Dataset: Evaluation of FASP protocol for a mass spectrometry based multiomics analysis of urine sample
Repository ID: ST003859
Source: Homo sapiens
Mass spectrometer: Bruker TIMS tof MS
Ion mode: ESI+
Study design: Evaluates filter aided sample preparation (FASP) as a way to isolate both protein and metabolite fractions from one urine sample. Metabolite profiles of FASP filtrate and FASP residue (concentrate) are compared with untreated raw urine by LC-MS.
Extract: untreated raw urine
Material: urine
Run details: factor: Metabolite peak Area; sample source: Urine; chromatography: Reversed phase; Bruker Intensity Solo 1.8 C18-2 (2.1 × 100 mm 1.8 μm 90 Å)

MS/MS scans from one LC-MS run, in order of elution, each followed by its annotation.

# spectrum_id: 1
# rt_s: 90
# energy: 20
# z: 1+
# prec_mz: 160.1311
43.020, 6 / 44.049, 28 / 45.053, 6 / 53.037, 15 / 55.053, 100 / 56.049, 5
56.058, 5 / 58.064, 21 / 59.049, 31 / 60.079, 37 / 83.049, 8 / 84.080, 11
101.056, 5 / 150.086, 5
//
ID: Composition C8H18NO2+; not identified further. Confidence 1.00.
Peak assignments: 44.049 = C2H6N+ | 53.037 = C4H5+ | 55.053 = C4H7+ | 56.049 = C3H6N+ | 58.064 = C3H8N+ | 59.049 = C3H7O+ | 60.079 = C3H10N+ | 83.049 = C5H7O+ | 84.080 = C5H10N+

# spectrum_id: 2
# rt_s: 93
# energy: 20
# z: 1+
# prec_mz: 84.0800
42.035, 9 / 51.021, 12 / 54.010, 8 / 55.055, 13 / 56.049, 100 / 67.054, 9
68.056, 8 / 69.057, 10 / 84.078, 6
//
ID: Composition C5H10N+; not identified further. May be an in-source fragment. Confidence 1.00.
Peak assignments: 42.035 = C2H4N+ | 55.055 = C4H7+ | 56.049 = C3H6N+ | 67.054 = C5H7+

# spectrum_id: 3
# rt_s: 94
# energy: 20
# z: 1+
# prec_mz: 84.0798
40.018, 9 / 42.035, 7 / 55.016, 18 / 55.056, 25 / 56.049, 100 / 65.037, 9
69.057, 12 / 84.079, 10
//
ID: Composition C5H10N+; not identified further. May be an in-source fragment. Confidence 0.92.
Peak assignments: 40.018 = C2H2N+ | 42.035 = C2H4N+ | 56.049 = C3H6N+ | 84.079 = C5H10N+ (precursor)

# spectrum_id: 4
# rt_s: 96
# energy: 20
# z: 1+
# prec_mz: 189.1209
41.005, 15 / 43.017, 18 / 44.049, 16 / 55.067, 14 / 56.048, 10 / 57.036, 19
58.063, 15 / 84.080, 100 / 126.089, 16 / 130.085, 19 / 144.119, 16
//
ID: Ion C8H17N2O3+, likely [M+H]+ of C8H16N2O3; structure open. Class: Carboxylic acids and derivatives. Confidence 0.95.
Peak assignments: 43.017 = C2H3O+ | 44.049 = C2H6N+ | 56.048 = C3H6N+ | 58.063 = C3H8N+ | 84.080 = C5H10N+ | 126.089 = C7H12NO+ | 130.085 = C6H12NO2+
Possible structures for C8H16N2O3 [M+H]+ (probability): N-alpha-acetyllysine, CC(=O)NC(CCCCN)C(=O)O (0.43) | not listed (0.57)

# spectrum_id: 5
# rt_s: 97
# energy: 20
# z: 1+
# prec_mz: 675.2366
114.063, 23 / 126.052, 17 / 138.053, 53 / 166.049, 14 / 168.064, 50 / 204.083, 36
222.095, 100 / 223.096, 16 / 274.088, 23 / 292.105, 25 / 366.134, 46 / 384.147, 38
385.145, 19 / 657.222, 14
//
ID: [M+H]+ of C25H42N2O19: 6'-SLN, CC(=O)NC1C(O)OC(CO)C(OC2OC(COC3(C(=O)O)CC(O)C(NC(C)=O)C(C(O)C(O)CO)O3)C(O)C(O)C2O)C1O, or an isomer much like it. Class: Organooxygen compounds. Confidence 0.97.
Peak assignments: 138.053 = C7H8NO2+ | 166.049 = C8H8NO3+ | 168.064 = C8H10NO3+ | 204.083 = C8H14NO5+ | 222.095 = C8H16NO6+ | 384.147 = C14H26NO11+
Possible structures for C25H42N2O19 [M+H]+ (probability): 6'-SLN, CC(=O)NC1C(O)OC(CO)C(OC2OC(COC3(C(=O)O)CC(O)C(NC(C)=O)C(C(O)C(O)CO)O3)C(O)C(O)C2O)C1O (0.18) | Adgggg, CC(=O)NC1C(O)CC(OC2C(O)C(CO)OC(OC3C(O)C(CO)OC(O)C3NC(C)=O)C2O)(C(=O)O)OC1C(O)C(O)CO (0.04) | beta-Galp-(1->3)-[beta-Neup5Ac-(2->6)]-GalpNAc, CC(=O)NC1C(O)CC(OCC2OC(O)C(NC(C)=O)C(OC3OC(CO)C(O)C(O)C3O)C2O)(C(=O)O)OC1C(O)C(O)CO (0.04) | not listed (0.74)

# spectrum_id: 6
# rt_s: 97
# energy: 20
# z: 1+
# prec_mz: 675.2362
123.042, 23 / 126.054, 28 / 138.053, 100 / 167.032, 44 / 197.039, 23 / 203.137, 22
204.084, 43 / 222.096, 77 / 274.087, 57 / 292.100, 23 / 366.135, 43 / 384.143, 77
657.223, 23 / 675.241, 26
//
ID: [M+H]+ of C25H42N2O19: 6'-SLN, CC(=O)NC1C(O)OC(CO)C(OC2OC(COC3(C(=O)O)CC(O)C(NC(C)=O)C(C(O)C(O)CO)O3)C(O)C(O)C2O)C1O, or an isomer much like it. Confidence 1.00.
Peak assignments: 123.042 = C7H7O2+ | 126.054 = C6H8NO2+ | 138.053 = C7H8NO2+ | 167.032 = C8H7O4+ | 203.137 = C9H19N2O3+ | 204.084 = C8H14NO5+ | 222.096 = C8H16NO6+ | 274.087 = C18H12NO2+ | 292.100 = C11H18NO8+ | 675.241 = C25H43N2O19+ (precursor)
Possible structures for C25H42N2O19 [M+H]+ (probability): Adgggg, CC(=O)NC1C(O)CC(OC2C(O)C(CO)OC(OC3C(O)C(CO)OC(O)C3NC(C)=O)C2O)(C(=O)O)OC1C(O)C(O)CO (0.24) | 6'-SLN, CC(=O)NC1C(O)OC(CO)C(OC2OC(COC3(C(=O)O)CC(O)C(NC(C)=O)C(C(O)C(O)CO)O3)C(O)C(O)C2O)C1O (0.12) | CC(=O)NC1C(O)CC(OCC2OC(OC3C(O)C(CO)OC(O)C3NC(C)=O)C(O)C(O)C2O)(C(=O)O)OC1C(O)C(O)CO (0.11) | CC(=O)NC1C(O)OC(COC2(C(=O)O)CC(O)C(NC(C)=O)C(C(O)C(O)CO)O2)C(OC2OC(CO)C(O)C(O)C2O)C1O (0.04) | beta-Galp-(1->3)-[beta-Neup5Ac-(2->6)]-GalpNAc, CC(=O)NC1C(O)CC(OCC2OC(O)C(NC(C)=O)C(OC3OC(CO)C(O)C(O)C3O)C2O)(C(=O)O)OC1C(O)C(O)CO (0.04) | not listed (0.45)

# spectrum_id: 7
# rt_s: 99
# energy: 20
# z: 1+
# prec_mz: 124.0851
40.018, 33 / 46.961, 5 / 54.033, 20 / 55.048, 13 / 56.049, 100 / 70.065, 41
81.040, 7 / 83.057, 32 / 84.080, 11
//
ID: Composition C6H10N3+; not identified further. May be an in-source fragment. Confidence 0.91.
Peak assignments: 40.018 = C2H2N+ | 54.033 = C3H4N+ | 56.049 = C3H6N+ | 70.065 = C4H8N+ | 84.080 = C5H10N+

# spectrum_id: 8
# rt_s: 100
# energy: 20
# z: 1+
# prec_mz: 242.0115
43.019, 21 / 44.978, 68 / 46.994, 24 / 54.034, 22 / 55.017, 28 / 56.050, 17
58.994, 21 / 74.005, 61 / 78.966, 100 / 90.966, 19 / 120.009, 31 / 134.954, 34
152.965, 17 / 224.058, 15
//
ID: Ion C6H12NO5S2+, likely [M+H]+ of C6H11NO5S2; structure open. Class: Carboxylic acids and derivatives. Confidence 0.94.
Peak assignments: 43.019 = C2H3O+ | 44.978 = CHS+ | 46.994 = CH3S+ | 54.034 = C3H4N+ | 55.017 = C3H3O+ | 56.050 = C3H6N+ | 58.994 = C2H3S+ | 74.005 = C2H4NS+ | 78.966 = CH3S2+ | 90.966 = C2H3S2+ | 152.965 = C3H5O3S2+
Possible structures for C6H11NO5S2 [M+H]+ (probability): 3-Mercaptolactate-cysteine disulfide, NC(CSSCC(O)C(=O)O)C(=O)O (0.33) | not listed (0.67)

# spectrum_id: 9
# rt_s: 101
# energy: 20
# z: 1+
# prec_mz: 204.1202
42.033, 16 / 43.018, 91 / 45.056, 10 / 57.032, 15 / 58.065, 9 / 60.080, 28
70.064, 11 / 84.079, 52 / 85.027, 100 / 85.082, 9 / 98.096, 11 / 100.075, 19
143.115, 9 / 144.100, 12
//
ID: Composition C9H18NO4+; not identified further. Confidence 0.92.
Peak assignments: 42.033 = C2H4N+ | 43.018 = C2H3O+ | 57.032 = C3H5O+ | 58.065 = C3H8N+ | 60.080 = C3H10N+ | 70.064 = C4H8N+ | 84.079 = C5H10N+ | 85.027 = C4H5O2+ | 98.096 = C6H12N+ | 100.075 = C5H10NO+ | 144.100 = C7H14NO2+

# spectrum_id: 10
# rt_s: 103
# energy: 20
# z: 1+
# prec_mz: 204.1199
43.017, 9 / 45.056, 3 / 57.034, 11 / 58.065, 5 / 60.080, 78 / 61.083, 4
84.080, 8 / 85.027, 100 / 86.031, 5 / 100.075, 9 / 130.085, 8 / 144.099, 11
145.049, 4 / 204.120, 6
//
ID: Composition C9H18NO4+; not identified further. Class: Fatty Acyls. Confidence 1.00.
Peak assignments: 43.017 = C2H3O+ | 57.034 = C3H5O+ | 58.065 = C3H8N+ | 60.080 = C3H10N+ | 84.080 = C5H10N+ | 85.027 = C4H5O2+ | 100.075 = C5H10NO+ | 130.085 = C6H12NO2+ | 145.049 = C6H9O4+ | 204.120 = C9H18NO4+ (precursor)

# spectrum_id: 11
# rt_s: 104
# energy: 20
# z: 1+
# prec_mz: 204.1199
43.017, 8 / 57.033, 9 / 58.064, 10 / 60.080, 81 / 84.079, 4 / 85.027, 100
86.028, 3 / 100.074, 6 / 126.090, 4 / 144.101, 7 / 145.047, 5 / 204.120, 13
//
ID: Composition C9H18NO4+; not identified further. Class: Fatty Acyls. Confidence 1.00.
Peak assignments: 43.017 = C2H3O+ | 57.033 = C3H5O+ | 58.064 = C3H8N+ | 60.080 = C3H10N+ | 84.079 = C5H10N+ | 85.027 = C4H5O2+ | 100.074 = C5H10NO+ | 144.101 = C7H14NO2+ | 145.047 = C6H9O4+ | 204.120 = C9H18NO4+ (precursor)

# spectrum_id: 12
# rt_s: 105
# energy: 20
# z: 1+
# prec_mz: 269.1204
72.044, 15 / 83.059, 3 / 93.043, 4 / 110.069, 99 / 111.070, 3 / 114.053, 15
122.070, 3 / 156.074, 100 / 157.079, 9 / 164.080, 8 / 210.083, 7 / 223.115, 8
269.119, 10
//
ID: N-Acetyl-L-carnosine, CC(=O)NCCC(=O)NC(Cc1cnc[nH]1)C(=O)O; C11H16N4O4, [M+H]+. No standard was run. Confidence 0.90.
Peak assignments: 72.044 = C3H6NO+ | 110.069 = C5H8N3+ histidine immonium | 114.053 = C5H8NO2+ from *C(=O)CCNC(C)=O | 156.074 = C6H10N3O2+ from *NC(Cc1cnc[nH]1)C(=O)O | 164.080 = C8H10N3O+
Possible structures for C11H16N4O4 [M+H]+ (probability): N-Acetyl-L-carnosine, CC(=O)NCCC(=O)NC(Cc1cnc[nH]1)C(=O)O (0.90) | not listed (0.10)

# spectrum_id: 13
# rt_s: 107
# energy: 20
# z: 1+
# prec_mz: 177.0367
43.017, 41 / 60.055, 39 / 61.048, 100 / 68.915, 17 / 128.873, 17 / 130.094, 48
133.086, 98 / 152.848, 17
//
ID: Unassigned.

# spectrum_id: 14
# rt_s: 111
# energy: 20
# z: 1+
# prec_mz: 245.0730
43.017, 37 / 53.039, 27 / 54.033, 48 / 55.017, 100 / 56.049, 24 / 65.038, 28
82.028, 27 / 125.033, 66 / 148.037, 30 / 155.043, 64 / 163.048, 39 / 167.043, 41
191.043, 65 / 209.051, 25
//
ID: Ion C9H13N2O6+, likely [M+H]+ of C9H12N2O6; structure open. Confidence 0.99.
Peak assignments: 43.017 = C2H3O+ | 53.039 = C4H5+ | 54.033 = C3H4N+ | 55.017 = C3H3O+ | 56.049 = C3H6N+ | 65.038 = C5H5+ | 82.028 = C4H4NO+ | 125.033 = C5H5N2O2+ | 148.037 = C8H6NO2+ | 155.043 = C6H7N2O3+ | 163.048 = C8H7N2O2+ | 167.043 = C7H7N2O3+ | 191.043 = C9H7N2O3+
Possible structures for C9H12N2O6 [M+H]+ (probability): Pseudouridine, O=c1[nH]cc(C2OC(CO)C(O)C2O)c(=O)[nH]1 (0.35) | 5-(3,4,5-trihydroxyoxan-2-yl)-1H-pyrimidine-2,4-dione, O=c1[nH]cc(C2OCC(O)C(O)C2O)c(=O)[nH]1 (0.07) | O=C1C=NC(C2OC(CO)C(O)C2O)C(=O)N1 (0.05) | O=C1N=NC=C1C1OC(CO)C(O)C(O)C1O (0.04) | O=c1cc(C2OC(CO)C(O)C2O)[nH]c(=O)[nH]1 (0.03) | not listed (0.46)

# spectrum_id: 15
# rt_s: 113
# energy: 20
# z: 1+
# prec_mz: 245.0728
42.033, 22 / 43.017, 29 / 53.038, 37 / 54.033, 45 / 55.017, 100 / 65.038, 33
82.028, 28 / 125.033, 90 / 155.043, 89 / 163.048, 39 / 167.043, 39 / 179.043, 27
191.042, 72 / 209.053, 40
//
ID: Ion C9H13N2O6+, likely [M+H]+ of C9H12N2O6; structure open. Confidence 0.99.
Peak assignments: 42.033 = C2H4N+ | 43.017 = C2H3O+ | 53.038 = C4H5+ | 54.033 = C3H4N+ | 55.017 = C3H3O+ | 65.038 = C5H5+ | 82.028 = C4H4NO+ | 125.033 = C5H5N2O2+ | 155.043 = C6H7N2O3+ | 167.043 = C7H7N2O3+ | 179.043 = C8H7N2O3+ | 191.042 = C9H7N2O3+ | 209.053 = C9H9N2O4+
Possible structures for C9H12N2O6 [M+H]+ (probability): Pseudouridine, O=c1[nH]cc(C2OC(CO)C(O)C2O)c(=O)[nH]1 (0.35) | 5-(3,4,5-trihydroxyoxan-2-yl)-1H-pyrimidine-2,4-dione, O=c1[nH]cc(C2OCC(O)C(O)C2O)c(=O)[nH]1 (0.07) | O=C1C=NC(C2OC(CO)C(O)C2O)C(=O)N1 (0.05) | O=C1N=NC=C1C1OC(CO)C(O)C(O)C1O (0.04) | O=c1cc(C2OC(CO)C(O)C2O)[nH]c(=O)[nH]1 (0.03) | not listed (0.46)

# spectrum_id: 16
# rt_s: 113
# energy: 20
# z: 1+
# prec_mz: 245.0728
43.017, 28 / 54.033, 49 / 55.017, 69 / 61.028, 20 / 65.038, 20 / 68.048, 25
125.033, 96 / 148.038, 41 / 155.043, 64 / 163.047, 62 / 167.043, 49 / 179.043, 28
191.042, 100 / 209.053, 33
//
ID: Ion C9H13N2O6+, likely [M+H]+ of C9H12N2O6; structure open. Confidence 0.98.
Peak assignments: 43.017 = C2H3O+ | 54.033 = C3H4N+ | 55.017 = C3H3O+ | 61.028 = C2H5O2+ | 65.038 = C5H5+ | 68.048 = C4H6N+ | 125.033 = C5H5N2O2+ | 148.038 = C8H6NO2+ | 155.043 = C6H7N2O3+ | 167.043 = C7H7N2O3+ | 179.043 = C8H7N2O3+ | 191.042 = C9H7N2O3+ | 209.053 = C9H9N2O4+
Possible structures for C9H12N2O6 [M+H]+ (probability): Pseudouridine, O=c1[nH]cc(C2OC(CO)C(O)C2O)c(=O)[nH]1 (0.34) | 5-(3,4,5-trihydroxyoxan-2-yl)-1H-pyrimidine-2,4-dione, O=c1[nH]cc(C2OCC(O)C(O)C2O)c(=O)[nH]1 (0.07) | O=C1C=NC(C2OC(CO)C(O)C2O)C(=O)N1 (0.05) | O=C1N=NC=C1C1OC(CO)C(O)C(O)C1O (0.04) | O=c1cc(C2OC(CO)C(O)C2O)[nH]c(=O)[nH]1 (0.03) | not listed (0.47)

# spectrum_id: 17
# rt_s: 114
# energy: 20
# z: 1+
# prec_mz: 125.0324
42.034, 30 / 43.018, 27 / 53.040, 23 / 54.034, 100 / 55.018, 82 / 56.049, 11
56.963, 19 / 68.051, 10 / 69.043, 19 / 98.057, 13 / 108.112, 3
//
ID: Composition C5H5N2O2+; not identified further. Confidence 0.99.
Peak assignments: 42.034 = C2H4N+ | 43.018 = C2H3O+ | 53.040 = C4H5+ | 54.034 = C3H4N+ | 55.018 = C3H3O+ | 69.043 = C3H5N2+

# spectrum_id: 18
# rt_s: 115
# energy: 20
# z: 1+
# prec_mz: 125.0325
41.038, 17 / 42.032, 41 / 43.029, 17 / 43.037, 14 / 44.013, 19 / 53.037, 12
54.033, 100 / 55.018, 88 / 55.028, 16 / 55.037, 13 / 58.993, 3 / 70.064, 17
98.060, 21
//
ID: Composition C5H5N2O2+; not identified further. Confidence 0.99.
Peak assignments: 41.038 = C3H5+ | 42.032 = C2H4N+ | 44.013 = CH2NO+ | 53.037 = C4H5+ | 54.033 = C3H4N+ | 55.018 = C3H3O+ | 55.028 = C2H3N2+

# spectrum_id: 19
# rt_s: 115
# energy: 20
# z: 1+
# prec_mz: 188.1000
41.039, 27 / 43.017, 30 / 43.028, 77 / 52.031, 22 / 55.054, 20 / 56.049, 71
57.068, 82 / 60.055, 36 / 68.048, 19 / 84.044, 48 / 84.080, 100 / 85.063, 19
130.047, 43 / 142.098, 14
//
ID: Ion C7H14N3O3+, likely [M+H]+ of C7H13N3O3; structure open. Confidence 0.91.
Peak assignments: 41.039 = C3H5+ | 43.017 = C2H3O+ | 55.054 = C4H7+ | 56.049 = C3H6N+ | 57.068 = C4H9+ | 68.048 = C4H6N+ | 84.044 = C4H6NO+ | 84.080 = C5H10N+ | 130.047 = C5H8NO3+ | 142.098 = C6H12N3O+
Possible structures for C7H13N3O3 [M+H]+ (probability): 6-(diaminomethylideneamino)-2-oxohexanoic acid, NC(N)=NCCCCC(=O)C(=O)O (0.22) | 5-guanidino-3-methyl-2-oxopentanoic acid, CC(CCNC(=N)N)C(=O)C(=O)O (0.14) | not listed (0.64)

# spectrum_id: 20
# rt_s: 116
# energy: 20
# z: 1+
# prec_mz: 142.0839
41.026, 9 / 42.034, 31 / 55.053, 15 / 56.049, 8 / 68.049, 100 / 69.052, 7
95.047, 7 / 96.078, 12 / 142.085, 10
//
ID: Ion C7H12NO2+, likely [M+H]+ of C7H11NO2; structure open. Confidence 0.90.
Peak assignments: 42.034 = C2H4N+ | 55.053 = C4H7+ | 56.049 = C3H6N+ | 68.049 = C4H6N+ | 95.047 = C6H7O+ | 142.085 = C7H12NO2+ (precursor)
